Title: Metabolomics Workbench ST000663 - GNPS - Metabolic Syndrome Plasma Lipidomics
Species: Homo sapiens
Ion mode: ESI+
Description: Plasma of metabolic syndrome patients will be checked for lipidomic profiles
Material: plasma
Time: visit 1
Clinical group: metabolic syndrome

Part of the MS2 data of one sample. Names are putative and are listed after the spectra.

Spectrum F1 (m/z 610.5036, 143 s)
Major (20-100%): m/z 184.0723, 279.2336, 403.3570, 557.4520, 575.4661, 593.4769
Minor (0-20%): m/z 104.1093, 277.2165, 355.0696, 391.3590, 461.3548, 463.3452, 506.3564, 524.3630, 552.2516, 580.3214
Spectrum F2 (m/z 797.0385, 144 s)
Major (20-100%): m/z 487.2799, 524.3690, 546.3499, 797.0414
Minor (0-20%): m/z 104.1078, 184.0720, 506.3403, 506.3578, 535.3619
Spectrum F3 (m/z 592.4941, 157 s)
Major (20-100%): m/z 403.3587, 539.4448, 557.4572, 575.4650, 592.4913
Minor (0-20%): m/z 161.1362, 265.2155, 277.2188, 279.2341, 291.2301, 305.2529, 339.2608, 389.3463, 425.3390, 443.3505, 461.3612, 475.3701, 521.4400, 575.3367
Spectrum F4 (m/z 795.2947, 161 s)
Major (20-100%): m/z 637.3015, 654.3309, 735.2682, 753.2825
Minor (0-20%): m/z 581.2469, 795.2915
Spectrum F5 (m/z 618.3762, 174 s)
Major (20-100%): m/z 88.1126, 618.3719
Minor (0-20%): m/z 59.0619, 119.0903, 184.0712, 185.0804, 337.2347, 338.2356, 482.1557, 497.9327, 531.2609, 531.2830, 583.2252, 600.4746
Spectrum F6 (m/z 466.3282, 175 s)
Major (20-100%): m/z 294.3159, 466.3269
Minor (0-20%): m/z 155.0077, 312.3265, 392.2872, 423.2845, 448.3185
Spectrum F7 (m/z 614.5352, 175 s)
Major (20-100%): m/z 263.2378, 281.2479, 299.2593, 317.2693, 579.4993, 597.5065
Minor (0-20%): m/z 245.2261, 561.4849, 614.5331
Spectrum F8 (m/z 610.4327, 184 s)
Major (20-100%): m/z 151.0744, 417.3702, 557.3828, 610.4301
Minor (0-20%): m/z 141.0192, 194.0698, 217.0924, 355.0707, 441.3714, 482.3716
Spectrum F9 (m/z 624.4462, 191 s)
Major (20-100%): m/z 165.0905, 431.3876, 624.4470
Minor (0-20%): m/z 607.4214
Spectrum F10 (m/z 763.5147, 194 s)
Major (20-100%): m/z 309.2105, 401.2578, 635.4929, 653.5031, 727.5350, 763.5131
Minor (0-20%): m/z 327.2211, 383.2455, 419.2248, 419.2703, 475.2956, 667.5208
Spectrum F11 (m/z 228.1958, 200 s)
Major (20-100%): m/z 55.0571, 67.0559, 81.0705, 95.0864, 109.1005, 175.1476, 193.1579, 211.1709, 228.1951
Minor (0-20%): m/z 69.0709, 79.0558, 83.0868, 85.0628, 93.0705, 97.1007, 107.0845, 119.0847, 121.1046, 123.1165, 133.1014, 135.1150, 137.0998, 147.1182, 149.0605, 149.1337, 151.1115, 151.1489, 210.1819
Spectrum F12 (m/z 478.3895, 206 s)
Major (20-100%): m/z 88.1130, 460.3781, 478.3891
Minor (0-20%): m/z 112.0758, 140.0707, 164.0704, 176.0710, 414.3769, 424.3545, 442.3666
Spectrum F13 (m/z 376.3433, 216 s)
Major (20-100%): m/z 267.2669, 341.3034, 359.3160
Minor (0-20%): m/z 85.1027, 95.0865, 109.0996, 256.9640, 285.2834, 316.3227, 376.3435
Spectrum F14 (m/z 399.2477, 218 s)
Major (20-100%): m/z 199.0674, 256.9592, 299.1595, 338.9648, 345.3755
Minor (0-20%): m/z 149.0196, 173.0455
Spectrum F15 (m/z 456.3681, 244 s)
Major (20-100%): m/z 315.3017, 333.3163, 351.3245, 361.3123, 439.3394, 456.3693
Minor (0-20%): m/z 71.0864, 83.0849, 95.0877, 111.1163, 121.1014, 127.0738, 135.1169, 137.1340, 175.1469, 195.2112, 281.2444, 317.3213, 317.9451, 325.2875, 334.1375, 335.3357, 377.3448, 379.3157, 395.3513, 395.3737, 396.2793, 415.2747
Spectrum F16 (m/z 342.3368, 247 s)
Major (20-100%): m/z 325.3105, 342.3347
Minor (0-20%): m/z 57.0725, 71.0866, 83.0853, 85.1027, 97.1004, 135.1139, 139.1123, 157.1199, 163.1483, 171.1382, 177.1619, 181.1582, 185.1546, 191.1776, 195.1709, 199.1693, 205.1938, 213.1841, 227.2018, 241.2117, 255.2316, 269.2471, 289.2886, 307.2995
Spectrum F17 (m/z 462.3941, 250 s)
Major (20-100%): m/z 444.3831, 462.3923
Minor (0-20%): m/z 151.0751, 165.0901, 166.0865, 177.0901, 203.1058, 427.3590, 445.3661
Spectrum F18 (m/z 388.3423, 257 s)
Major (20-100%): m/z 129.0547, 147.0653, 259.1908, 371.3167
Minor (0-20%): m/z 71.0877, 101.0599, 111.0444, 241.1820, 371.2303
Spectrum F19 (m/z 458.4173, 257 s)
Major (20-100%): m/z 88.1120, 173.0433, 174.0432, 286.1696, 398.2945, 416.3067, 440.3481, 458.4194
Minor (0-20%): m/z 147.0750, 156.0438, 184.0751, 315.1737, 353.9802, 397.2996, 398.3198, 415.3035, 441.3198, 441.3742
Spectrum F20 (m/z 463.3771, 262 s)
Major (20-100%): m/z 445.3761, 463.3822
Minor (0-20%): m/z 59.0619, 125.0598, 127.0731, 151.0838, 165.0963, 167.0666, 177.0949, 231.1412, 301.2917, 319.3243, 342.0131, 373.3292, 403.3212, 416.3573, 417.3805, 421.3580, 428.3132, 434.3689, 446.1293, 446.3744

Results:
F1 (610.5036): Likely formula C36H64O6 ([M+NH4]+, ion C36H68NO6+).
Fragment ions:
- 184.0723 C9H12O4+•
- 277.2165 C18H29O2+
- 279.2336 C18H31O2+
- 391.3590 C26H47O2+
- 403.3570 C27H47O2+
- 575.4661 C36H63O5+
- 593.4769 C36H65O6+
F2 (797.0385): No confident match or formula.
F3 (592.4941): Likely formula C36H62O5 ([M+NH4]+, ion C36H66NO5+).
Fragment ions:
- 265.2155 C17H29O2+
- 279.2341 C18H31O2+
- 291.2301 C19H31O2+
- 403.3587 C27H47O2+
- 461.3612 C29H49O4+
- 539.4448 C36H59O3+
- 557.4572 C36H61O4+
- 575.4650 C36H63O5+
- 592.4913 C36H66NO5+ (precursor)
F4 (795.2947): Not annotated.
F5 (618.3762): Not annotated.
F6 (466.3282): Likely formula C23H48NO6P ([M+H]+, ion C23H49NO6P+). Class: Glycerophospholipids.
Fragment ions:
- 294.3159 C20H40N+
- 312.3265 C20H42NO+
- 423.2845 C21H44O6P+
- 448.3185 C23H47NO5P+
- 466.3269 C23H49NO6P+ (precursor)
F7 (614.5352): Ion formula C36H72NO6+; adduct and structure open.
Fragment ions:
- 245.2261 C18H29+
- 263.2378 C18H31O+
- 281.2479 C18H33O2+
- 299.2593 C18H35O3+
- 317.2693 C18H37O4+
- 561.4849 C36H65O4+
- 579.4993 C36H67O5+
- 597.5065 C36H69O6+
- 614.5331 C36H72NO6+ (precursor)
F8 (610.4327): Ion formula C34H60NO8+; adduct and structure open. Class: Prenol lipids.
Fragment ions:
- 141.0192 C6H5O4+
- 151.0744 C9H11O2+
- 417.3702 C28H49O2+
- 441.3714 C30H49O2+
- 482.3716 C24H52NO8+
- 557.3828 C34H53O6+
- 610.4301 C34H60NO8+ (precursor)
F9 (624.4462): Likely formula C35H58O8 ([M+NH4]+, ion C35H62NO8+). Class: Prenol lipids.
Fragment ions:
- 165.0905 C10H13O2+
- 431.3876 C29H51O2+
- 607.4214 C35H59O8+
- 624.4470 C35H62NO8+ (precursor)
Structure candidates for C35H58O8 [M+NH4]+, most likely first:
- Cc1c(C)c2c(c(C)c1OC1OC(C(=O)O)C(O)C(O)C1O)CCC(C)(CCCC(C)CCCC(C)CCCC(C)C)O2 (in silico) 0.23
- none of these 0.77
F10 (763.5147): No annotation.
F11 (228.1958): Ion formula C13H26NO2+; adduct and structure open. Class: Fatty Acyls.
Fragment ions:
- 69.0709 C5H9+
- 81.0705 C6H9+
- 83.0868 C6H11+
- 93.0705 C7H9+
- 95.0864 C7H11+
- 97.1007 C7H13+
- 107.0845 C8H11+
- 109.1005 C8H13+
- 119.0847 C9H11+
- 123.1165 C9H15+
- 133.1014 C10H13+
- 147.1182 C11H15+
- 149.1337 C11H17+
- 151.1115 C10H15O+
- 151.1489 C11H19+
- 175.1476 C13H19+
- 193.1579 C13H21O+
- 211.1709 C13H23O2+
- 228.1951 C13H26NO2+ (precursor)
F12 (478.3895): Ion formula C29H52NO4+; adduct and structure open. Class: Steroids and steroid derivatives.
Fragment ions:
- 88.1130 C5H14N+
- 112.0758 C6H10NO+
- 140.0707 C7H10NO2+
- 164.0704 C9H10NO2+
- 176.0710 C10H10NO2+
- 442.3666 C29H48NO2+
- 460.3781 C29H50NO3+
- 478.3891 C29H52NO4+ (precursor)
F13 (376.3433): Likely formula C21H42O4 ([M+NH4]+, ion C21H46NO4+). Class: Glycerolipids.
Fragment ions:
- 95.0865 C7H11+
- 267.2669 C18H35O+
- 316.3227 C19H42NO2+
- 341.3034 C21H41O3+
- 359.3160 C21H43O4+
- 376.3435 C21H46NO4+ (precursor)
F14 (399.2477): No annotation.
F15 (456.3681): Likely formula C26H46O5 ([M+NH4]+, ion C26H50NO5+).
Fragment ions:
- 71.0864 C5H11+
- 83.0849 C6H11+
- 111.1163 C8H15+
- 121.1014 C9H13+
- 135.1169 C10H15+
- 195.2112 C14H27+
- 317.3213 C23H41+
- 325.2875 C24H37+
- 333.3163 C23H41O+
- 351.3245 C23H43O2+
- 361.3123 C24H41O2+
- 395.3513 C25H47O3+
- 439.3394 C26H47O5+
- 456.3693 C26H50NO5+ (precursor)
Structure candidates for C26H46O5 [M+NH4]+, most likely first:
- CCCCCCCCCCCCCCCCCC=C1CC(CO)(COC(C)=O)OC1=O 0.46
- none of these 0.54
F16 (342.3368): Ion formula probably C21H44NO2+.
Fragment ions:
- 71.0866 C5H11+
- 83.0853 C6H11+
- 97.1004 C7H13+
- 139.1123 C9H15O+
- 163.1483 C12H19+
- 171.1382 C10H19O2+
- 181.1582 C12H21O+
- 185.1546 C11H21O2+
- 199.1693 C12H23O2+
- 213.1841 C13H25O2+
- 227.2018 C14H27O2+
- 255.2316 C16H31O2+
- 269.2471 C17H33O2+
- 289.2886 C21H37+
- 307.2995 C21H39O+
- 325.3105 C21H41O2+
- 342.3347 C21H44NO2+ (precursor)
Structure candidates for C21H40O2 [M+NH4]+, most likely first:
- 10-[(1R,2S)-2-octylcyclopropyl]decanoic acid, CCCCCCCCC1CC1CCCCCCCCCC(=O)O 0.19
- CCCCCCC1CC1CCCCCCCCCCCC(=O)O (in silico) 0.07
- none of these 0.74
F17 (462.3941): Ion formula probably C29H52NO3+.
Fragment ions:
- 151.0751 C9H11O2+
- 165.0901 C10H13O2+
- 166.0865 C9H12NO2+
- 177.0901 C11H13O2+
- 203.1058 C13H15O2+
- 427.3590 C29H47O2+
- 444.3831 C29H50NO2+
- 445.3661 C29H49O3+
- 462.3923 C29H52NO3+ (precursor)
F18 (388.3423): Ion formula C22H46NO4+; adduct and structure open. Class: Fatty Acyls.
Fragment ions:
- 101.0599 C5H9O2+
- 111.0444 C6H7O2+
- 129.0547 C6H9O3+
- 147.0653 C6H11O4+
- 259.1908 C14H27O4+
- 371.3167 C22H43O4+
F19 (458.4173): Not annotated.
F20 (463.3771): Unassigned.
